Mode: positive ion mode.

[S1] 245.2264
[245.2262, 100](precursor) [161.1324, 37](C12H17+) [133.1010, 29] [121.1011, 29] [175.1480, 26](C13H19+) [95.0854, 24](C7H11+) [147.1167, 23] [81.0700, 23](C6H9+) [163.1480, 20](C12H19+) [93.0698, 19](C7H9+) [119.0854, 17](C9H11+) [107.0854, 17](C8H11+) [91.0542, 15](C7H7+) [67.0545, 15](C5H7+) [149.1324, 13](C11H17+) [105.0698, 12](C8H9+) [135.1166, 12] [109.1011, 11](C8H13+) [79.0543, 10](C6H7+) [189.1636, 10](C14H21+) [69.0701, 8](C5H9+) [123.1167, 7](C9H15+) [57.0703, 5](C4H9+) [83.0856, 5](C6H11+) [137.1323, 4](C10H17+) [203.1788, 3](C15H23+) [97.1011, 3](C7H13+) [177.1636, 3](C13H21+) [151.1479, 3](C11H19+) [55.0547, 3](C4H7+) [85.1013, 2](C6H13+) [217.1955, 2](C16H25+) [71.0857, 2](C5H11+) [125.0960, 2] [131.0856, 1] [145.1009, 1]
-> Ion formula C18H29+; adduct and structure open. It comes off at 6.3 min.

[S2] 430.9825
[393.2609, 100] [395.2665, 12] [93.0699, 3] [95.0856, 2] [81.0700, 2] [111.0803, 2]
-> Unassigned. It comes off at 6.3 min.

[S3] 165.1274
[165.1273, 100](precursor) [147.1167, 42] [81.0700, 31](C6H9+) [105.0698, 18](C8H9+) [95.0491, 18](C6H7O+) [119.0854, 18](C9H11+) [121.1012, 18] [95.0855, 15](C7H11+) [67.0546, 13](C5H7+) [93.0699, 12](C7H9+) [107.0855, 11](C8H11+) [91.0542, 11](C7H7+) [109.0647, 10](C7H9O+) [79.0544, 8](C6H7+) [123.0803, 7](C8H11O+) [109.1011, 6](C8H13+) [83.0491, 5](C5H7O+) [123.1168, 5](C9H15+) [69.0702, 5](C5H9+) [123.0439, 4] [137.0959, 4](C9H13O+) [97.0647, 4](C6H9O+) [55.0547, 3](C4H7+) [57.0340, 3](C3H5O+) [69.0337, 3](C4H5O+) [148.0869, 2] [81.0335, 2](C5H5O+) [107.0601, 2] [137.1322, 2] [83.0856, 2] [147.0802, 1] [55.0183, 1] [117.0701, 1] [71.0494, 1] [85.0648, 1] [124.0861, 1]
-> Ion formula C11H17O+; adduct and structure open. Likely class: Organooxygen compounds. It comes off at 6.4 min.

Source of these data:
Source given for the study: environmental samples
MS platform: Q Exactive
Method: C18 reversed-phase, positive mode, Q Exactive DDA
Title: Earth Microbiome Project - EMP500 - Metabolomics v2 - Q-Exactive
